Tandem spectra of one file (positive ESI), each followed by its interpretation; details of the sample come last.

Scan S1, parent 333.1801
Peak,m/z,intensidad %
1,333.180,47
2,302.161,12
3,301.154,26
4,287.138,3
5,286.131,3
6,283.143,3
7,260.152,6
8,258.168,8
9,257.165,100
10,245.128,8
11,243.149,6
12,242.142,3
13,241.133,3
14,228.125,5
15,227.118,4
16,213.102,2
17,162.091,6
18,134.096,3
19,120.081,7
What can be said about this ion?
C18H25N2O4+; most likely C18H24N2O4 as [M+H]+. No structure assigned. Retention time: 3.9 min.
Peak formulas, by exact mass: 120.081 C8H10N+ | 162.091 C10H12NO+ (C8H13NO3 lost) | 243.149 C15H19N2O+ (C3H6O3 lost) | 245.128 C14H17N2O2+ (C4H8O2 lost) | 257.165 C16H21N2O+ (C2H4O3 lost) | 301.154 C17H21N2O3+ (CH4O lost) | 333.180 C18H25N2O4+ (precursor)

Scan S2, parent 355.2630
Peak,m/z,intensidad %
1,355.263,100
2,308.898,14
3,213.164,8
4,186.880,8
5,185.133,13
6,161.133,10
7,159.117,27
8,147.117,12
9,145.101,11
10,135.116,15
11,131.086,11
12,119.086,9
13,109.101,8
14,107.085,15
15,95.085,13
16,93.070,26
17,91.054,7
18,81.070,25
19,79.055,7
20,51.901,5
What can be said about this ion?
Composition C24H35O2+; not identified further. Class: Steroids and steroid derivatives. Retention time: 4.0 min.
Peak formulas, by exact mass: 79.055 C6H7+ | 81.070 C6H9+ | 91.054 C7H7+ | 93.070 C7H9+ | 95.085 C7H11+ | 107.085 C8H11+ | 109.101 C8H13+ | 119.086 C9H11+ | 131.086 C10H11+ | 135.116 C10H15+ | 145.101 C11H13+ | 147.117 C11H15+ | 159.117 C12H15+ (C12H20O2 lost) | 161.133 C12H17+ (C12H18O2 lost) | 185.133 C14H17+ (C10H18O2 lost) | 213.164 C16H21+ (C8H14O2 lost) | 355.263 C24H35O2+ (precursor)

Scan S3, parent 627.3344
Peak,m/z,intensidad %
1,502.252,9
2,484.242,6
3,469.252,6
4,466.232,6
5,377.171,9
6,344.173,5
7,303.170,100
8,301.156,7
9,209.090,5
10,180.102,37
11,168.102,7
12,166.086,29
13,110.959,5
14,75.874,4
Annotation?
No annotation. Retention time: 4.0 min.

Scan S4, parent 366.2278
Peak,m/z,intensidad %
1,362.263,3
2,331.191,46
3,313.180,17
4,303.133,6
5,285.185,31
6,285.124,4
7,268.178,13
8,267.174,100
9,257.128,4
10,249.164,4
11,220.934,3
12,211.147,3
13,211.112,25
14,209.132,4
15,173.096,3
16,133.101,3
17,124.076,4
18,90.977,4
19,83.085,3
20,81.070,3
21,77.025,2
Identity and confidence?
C20H32NO5+; most likely C20H28O5 as [M+NH4]+. No structure assigned. Class: Prenol lipids. Retention time: 4.0 min.
Peak formulas, by exact mass: 267.174 C19H23O+ (CH9NO4 lost) | 285.185 C19H25O2+ (CH7NO3 lost) | 313.180 C20H25O3+ (2 H2O + NH3 lost) | 331.191 C20H27O4+ (H2O + NH3 lost)

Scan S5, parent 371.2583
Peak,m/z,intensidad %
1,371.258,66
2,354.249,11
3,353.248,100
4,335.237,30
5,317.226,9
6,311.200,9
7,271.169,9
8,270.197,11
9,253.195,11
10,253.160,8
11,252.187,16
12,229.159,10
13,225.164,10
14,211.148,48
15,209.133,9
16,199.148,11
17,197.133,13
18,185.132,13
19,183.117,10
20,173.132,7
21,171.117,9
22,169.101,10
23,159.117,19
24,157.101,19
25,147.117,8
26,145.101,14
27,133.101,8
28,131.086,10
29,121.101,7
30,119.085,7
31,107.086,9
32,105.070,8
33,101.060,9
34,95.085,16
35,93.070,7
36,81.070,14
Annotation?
Composition C24H35O3+; not identified further. Class: Steroids and steroid derivatives. Retention time: 4.0 min.
Peak formulas, by exact mass: 81.070 C6H9+ | 93.070 C7H9+ | 95.085 C7H11+ | 101.060 C5H9O2+ | 105.070 C8H9+ | 107.086 C8H11+ | 119.085 C9H11+ | 121.101 C9H13+ | 131.086 C10H11+ | 133.101 C10H13+ | 145.101 C11H13+ | 147.117 C11H15+ | 157.101 C12H13+ | 159.117 C12H15+ | 169.101 C13H13+ | 171.117 C13H15+ | 173.132 C13H17+ (C11H18O3 lost) | 183.117 C14H15+ (C10H20O3 lost) | 185.132 C14H17+ (C10H18O3 lost) | 197.133 C15H17+ (C9H18O3 lost) | 199.148 C15H19+ (C9H16O3 lost) | 209.133 C16H17+ (C8H18O3 lost) | 211.148 C16H19+ (C8H16O3 lost) | 225.164 C17H21+ (C7H14O3 lost) | 229.159 C16H21O+ (C8H14O2 lost) | 252.187 C19H24+• | 253.160 C18H21O+ (C6H14O2 lost) | 253.195 C19H25+ (C5H10O3 lost) | 270.197 C19H26O+• | 271.169 C18H23O2+ (C6H12O lost) | 311.200 C21H27O2+ (C3H8O lost) | 317.226 C24H29+ (3 H2O lost) | 335.237 C24H31O+ (2 H2O lost) | 353.248 C24H33O2+ (H2O lost) | 371.258 C24H35O3+ (precursor)

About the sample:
Organism or sample type: Mus musculus
MS platform: Q Exactive
Preparation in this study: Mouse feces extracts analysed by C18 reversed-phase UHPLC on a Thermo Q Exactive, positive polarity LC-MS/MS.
Run details: genotype: wild type; medium: low-fat diet; material: feces
Data set: SEED - Fpr1
Tags: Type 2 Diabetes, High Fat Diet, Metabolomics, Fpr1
